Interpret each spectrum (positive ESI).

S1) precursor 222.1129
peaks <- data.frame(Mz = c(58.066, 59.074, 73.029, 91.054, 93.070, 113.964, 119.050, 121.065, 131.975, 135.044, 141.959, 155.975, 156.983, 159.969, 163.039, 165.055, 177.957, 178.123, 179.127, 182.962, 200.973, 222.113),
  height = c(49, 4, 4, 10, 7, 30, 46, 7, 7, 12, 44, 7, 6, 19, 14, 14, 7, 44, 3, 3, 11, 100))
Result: Composition C12H16NO3+; not identified further. (p = 1.00). Eluted at 6.6 min.
Assigned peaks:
  222.113: C12H16NO3+ precursor
  178.123: C11H16NO+ loss of CO2
  165.055: C9H9O3+ loss of C3H7N
  163.039: C9H7O3+ loss of C3H9N
  135.044: C8H7O2+ loss of C4H9NO
  121.065: C8H9O+ loss of C4H7NO2
  119.050: C8H7O+ loss of C4H9NO2
  93.070: C7H9+ loss of C5H7NO3
  91.054: C7H7+ loss of C5H9NO3
  73.029: C3H5O2+ loss of C9H11NO
  58.066: C3H8N+ loss of C9H8O3

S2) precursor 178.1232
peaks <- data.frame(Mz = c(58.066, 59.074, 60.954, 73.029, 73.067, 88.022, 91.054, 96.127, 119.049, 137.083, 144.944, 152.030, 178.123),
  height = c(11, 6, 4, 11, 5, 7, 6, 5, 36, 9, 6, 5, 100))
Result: Composition C11H16NO+; not identified further. (p = 1.00). Eluted at 6.6 min.
Assigned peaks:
  178.123: C11H16NO+ precursor
  119.049: C8H7O+ loss of C3H9N
  91.054: C7H7+ loss of C4H9NO
  58.066: C3H8N+ loss of C8H8O
Possible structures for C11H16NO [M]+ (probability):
  trimethyl(phenacyl)azanium, C[N+](C)(C)CC(=O)c1ccccc1 (0.26)
  (2-formylphenyl)methyl-trimethylazanium, C[N+](C)(C)Cc1ccccc1C=O (0.20)
  (3-formylphenyl)methyl-trimethylazanium, C[N+](C)(C)Cc1cccc(C=O)c1 (0.13)
  [(E)-2-(4-hydroxyphenyl)ethenyl]-trimethylazanium, C[N+](C)(C)C=Cc1ccc(O)cc1 (0.12)
  (4-formylphenyl)methyl-trimethylazanium, C[N+](C)(C)Cc1ccc(C=O)cc1 (0.05)
  something else (0.24)

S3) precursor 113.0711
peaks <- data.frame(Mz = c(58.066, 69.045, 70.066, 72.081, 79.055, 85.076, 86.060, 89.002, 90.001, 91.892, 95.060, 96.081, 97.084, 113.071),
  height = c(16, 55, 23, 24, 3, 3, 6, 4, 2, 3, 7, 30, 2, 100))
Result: C5H9N2O+; most likely C5H8N2O as [M+H]+. No structure assigned. (p = 0.97). Eluted at 6.6 min.
Assigned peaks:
  113.071: C5H9N2O+ precursor
  95.060: C5H7N2+ loss of H2O
  86.060: C4H8NO+ loss of HCN
  85.076: C4H9N2+ loss of CO
  70.066: C4H8N+ loss of HNCO
  69.045: C3H5N2+ loss of C2H4O
  58.066: C3H8N+ loss of C2HNO
Possible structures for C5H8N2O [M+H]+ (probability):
  morpholine-4-carbonitrile, N#CN1CCOCC1 (0.46)
  OCCn1ccnc1 (0.08)
  2,3,7,7a-tetrahydroimidazo[5,1-b][1,3]oxazole, C1=NCC2OCCN12 (0.03)
  something else (0.43)

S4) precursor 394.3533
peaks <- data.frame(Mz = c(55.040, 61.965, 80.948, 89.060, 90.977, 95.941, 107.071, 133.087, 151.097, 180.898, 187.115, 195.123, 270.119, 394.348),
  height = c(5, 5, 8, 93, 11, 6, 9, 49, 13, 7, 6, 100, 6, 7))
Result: C21H48NO5+; most likely C21H44O5 as [M+NH4]+. No structure assigned. (p = 0.96). Eluted at 6.7 min.
Assigned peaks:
  195.123: C8H19O5+ loss of C13H29N
  151.097: C6H15O4+
  107.071: C4H11O3+
Possible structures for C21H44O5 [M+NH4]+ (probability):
  2-[2-[2-(2-tridecoxyethoxy)ethoxy]ethoxy]ethanol, CCCCCCCCCCCCCOCCOCCOCCOCCO (0.13)
  2-[2-[2-(2-tridecan-7-yloxyethoxy)ethoxy]ethoxy]ethanol, CCCCCCC(CCCCCC)OCCOCCOCCOCCO (0.06)
  CCCCCCCCCCCC(C)OCCOCCOCCOCCO (in silico) (0.04)
  something else (0.77)

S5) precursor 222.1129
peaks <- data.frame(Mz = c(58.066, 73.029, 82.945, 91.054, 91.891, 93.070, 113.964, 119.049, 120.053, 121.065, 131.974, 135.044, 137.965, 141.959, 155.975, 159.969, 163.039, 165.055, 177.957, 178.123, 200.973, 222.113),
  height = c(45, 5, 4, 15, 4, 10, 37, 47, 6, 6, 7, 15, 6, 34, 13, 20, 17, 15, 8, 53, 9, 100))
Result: Composition C12H16NO3+; not identified further. (p = 1.00). Eluted at 6.7 min.
Assigned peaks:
  222.113: C12H16NO3+ precursor
  178.123: C11H16NO+ loss of CO2
  165.055: C9H9O3+ loss of C3H7N
  163.039: C9H7O3+ loss of C3H9N
  135.044: C8H7O2+ loss of C4H9NO
  121.065: C8H9O+ loss of C4H7NO2
  119.049: C8H7O+ loss of C4H9NO2
  93.070: C7H9+ loss of C5H7NO3
  91.054: C7H7+ loss of C5H9NO3
  73.029: C3H5O2+ loss of C9H11NO
  58.066: C3H8N+ loss of C9H8O3

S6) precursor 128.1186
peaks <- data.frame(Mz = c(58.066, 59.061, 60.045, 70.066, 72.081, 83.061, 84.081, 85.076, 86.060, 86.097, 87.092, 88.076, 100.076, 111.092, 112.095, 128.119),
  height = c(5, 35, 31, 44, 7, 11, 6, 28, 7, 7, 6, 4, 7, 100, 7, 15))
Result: Composition C6H14N3+; not identified further. (p = 1.00). Eluted at 6.8 min.
Assigned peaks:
  128.119: C6H14N3+ precursor
  111.092: C6H11N2+ loss of NH3
  87.092: C4H11N2+ loss of C2H3N
  86.097: C5H12N+ loss of CH2N2
  85.076: C4H9N2+ loss of C2H5N
  84.081: C5H10N+ loss of CH4N2
  83.061: C4H7N2+ loss of C2H7N
  72.081: C4H10N+ loss of C2H4N2
  70.066: C4H8N+ loss of C2H6N2
  59.061: C2H7N2+ loss of C4H7N
  58.066: C3H8N+ loss of C3H6N2
Possible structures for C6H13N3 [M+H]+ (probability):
  2-(2-methyl-4,5-dihydroimidazol-1-yl)ethanamine, CC1=NCCN1CCN (0.10)
  something else (0.90)

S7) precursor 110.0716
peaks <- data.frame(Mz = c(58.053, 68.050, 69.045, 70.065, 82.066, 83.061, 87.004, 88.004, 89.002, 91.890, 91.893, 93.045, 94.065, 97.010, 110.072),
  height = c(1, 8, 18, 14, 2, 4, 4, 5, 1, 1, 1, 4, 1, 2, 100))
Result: Composition C5H8N3+; not identified further. (p = 1.00). Eluted at 6.9 min.
Assigned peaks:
  110.072: C5H8N3+ precursor
  93.045: C5H5N2+ loss of NH3
  83.061: C4H7N2+ loss of HCN
  70.065: C4H8N+ loss of CN2
  69.045: C3H5N2+ loss of C2H3N
  68.050: C4H6N+ loss of CH2N2

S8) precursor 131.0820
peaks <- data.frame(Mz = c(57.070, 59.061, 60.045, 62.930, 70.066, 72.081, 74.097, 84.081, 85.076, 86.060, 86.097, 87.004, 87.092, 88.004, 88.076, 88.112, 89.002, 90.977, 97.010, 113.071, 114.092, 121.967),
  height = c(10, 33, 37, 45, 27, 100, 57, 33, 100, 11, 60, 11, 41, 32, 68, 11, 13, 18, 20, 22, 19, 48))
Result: C5H11N2O2+; most likely C5H10N2O2 as [M+H]+. No structure assigned. (p = 0.92). Eluted at 7.0 min.
Assigned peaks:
  113.071: C5H9N2O+ loss of H2O
  88.076: C4H10NO+ loss of HNCO
  87.092: C4H11N2+ loss of CO2
  86.060: C4H8NO+ loss of CH3NO
  85.076: C4H9N2+ loss of CH2O2
  72.081: C4H10N+ loss of CHNO2
  70.066: C4H8N+ loss of CH3NO2
  60.045: C2H6NO+ loss of C3H5NO
  59.061: C2H7N2+ loss of C3H4O2
  57.070: C4H9+ loss of CH2N2O2

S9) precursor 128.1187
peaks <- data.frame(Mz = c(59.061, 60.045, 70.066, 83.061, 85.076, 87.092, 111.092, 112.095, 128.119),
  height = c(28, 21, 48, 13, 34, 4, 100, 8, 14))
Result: Composition C6H14N3+; not identified further. (p = 1.00). Eluted at 7.0 min.
Assigned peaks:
  128.119: C6H14N3+ precursor
  111.092: C6H11N2+ loss of NH3
  87.092: C4H11N2+ loss of C2H3N
  85.076: C4H9N2+ loss of C2H5N
  83.061: C4H7N2+ loss of C2H7N
  70.066: C4H8N+ loss of C2H6N2
  59.061: C2H7N2+ loss of C4H7N
Possible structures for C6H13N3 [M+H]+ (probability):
  2-(2-methyl-4,5-dihydroimidazol-1-yl)ethanamine, CC1=NCCN1CCN (0.10)
  something else (0.90)

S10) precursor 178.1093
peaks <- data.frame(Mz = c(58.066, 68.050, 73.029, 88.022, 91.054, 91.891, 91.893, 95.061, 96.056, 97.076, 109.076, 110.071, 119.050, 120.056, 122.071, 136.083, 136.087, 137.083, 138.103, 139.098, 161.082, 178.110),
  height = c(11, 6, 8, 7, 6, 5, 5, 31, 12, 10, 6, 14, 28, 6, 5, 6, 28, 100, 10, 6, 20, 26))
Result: Composition C8H12N5+; not identified further. (p = 1.00). Eluted at 7.0 min.
Assigned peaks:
  178.110: C8H12N5+ precursor
  161.082: C8H9N4+ loss of NH3
  139.098: C6H11N4+ loss of C2HN
  138.103: C7H12N3+ loss of CN2
  137.083: C6H9N4+ loss of C2H3N
  136.087: C7H10N3+ loss of CH2N2
  122.071: C6H8N3+ loss of C2H4N2
  110.071: C5H8N3+ loss of C3H4N2
  109.076: C6H9N2+ loss of C2H3N3
  97.076: C5H9N2+ loss of C3H3N3
  96.056: C4H6N3+ loss of C4H6N2
  95.061: C5H7N2+ loss of C3H5N3
  68.050: C4H6N+ loss of C4H6N4
  58.066: C3H8N+ loss of C5H4N4

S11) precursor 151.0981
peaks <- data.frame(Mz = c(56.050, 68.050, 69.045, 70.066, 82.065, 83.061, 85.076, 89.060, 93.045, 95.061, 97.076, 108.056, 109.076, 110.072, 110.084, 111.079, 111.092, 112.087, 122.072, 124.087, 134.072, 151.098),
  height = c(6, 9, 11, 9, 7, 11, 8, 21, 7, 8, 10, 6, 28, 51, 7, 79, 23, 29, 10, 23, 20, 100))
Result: Composition C7H11N4+; not identified further. (p = 0.99). Eluted at 7.0 min.
Assigned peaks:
  151.098: C7H11N4+ precursor
  134.072: C7H8N3+ loss of NH3
  124.087: C6H10N3+ loss of HCN
  122.072: C6H8N3+ loss of CH3N
  112.087: C5H10N3+ loss of C2HN
  111.092: C6H11N2+ loss of CN2
  110.072: C5H8N3+ loss of C2H3N
  109.076: C6H9N2+ loss of CH2N2
  108.056: C5H6N3+ loss of C2H5N
  97.076: C5H9N2+ loss of C2H2N2
  95.061: C5H7N2+ loss of C2H4N2
  93.045: C5H5N2+ loss of C2H6N2
  85.076: C4H9N2+ loss of C3H2N2
  83.061: C4H7N2+ loss of C3H4N2
  82.065: C5H8N+ loss of C2H3N3
  70.066: C4H8N+ loss of C3H3N3
  69.045: C3H5N2+ loss of C4H6N2
  68.050: C4H6N+ loss of C3H5N3
  56.050: C3H6N+ loss of C4H5N3

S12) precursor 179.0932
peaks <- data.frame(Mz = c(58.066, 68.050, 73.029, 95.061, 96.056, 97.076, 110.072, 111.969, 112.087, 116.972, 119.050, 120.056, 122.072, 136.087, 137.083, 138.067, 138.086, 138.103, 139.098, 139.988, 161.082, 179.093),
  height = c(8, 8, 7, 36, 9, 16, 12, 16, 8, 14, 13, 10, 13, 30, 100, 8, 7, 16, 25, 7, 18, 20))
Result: Tentative composition C8H11N4O+. (p = 0.84). Eluted at 7.1 min.
Assigned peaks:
  179.093: C8H11N4O+ precursor
  161.082: C8H9N4+ loss of H2O
  138.067: C6H8N3O+ loss of C2H3N
  137.083: C6H9N4+ loss of C2H2O
  136.087: C7H10N3+ loss of HNCO
  122.072: C6H8N3+ loss of C2H3NO
  120.056: C6H6N3+ loss of C2H5NO
  112.087: C5H10N3+ loss of C3HNO
  110.072: C5H8N3+ loss of C3H3NO
  97.076: C5H9N2+ loss of C3H2N2O
  96.056: C4H6N3+ loss of C4H5NO
  95.061: C5H7N2+ loss of C3H4N2O
  68.050: C4H6N+ loss of C4H5N3O
  58.066: C3H8N+ loss of C5H3N3O

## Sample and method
Acquired on: Q Exactive
This injection: run type: pooled QC
Title: U19 T1000 Serum Untargeted Metabolomics
Tags: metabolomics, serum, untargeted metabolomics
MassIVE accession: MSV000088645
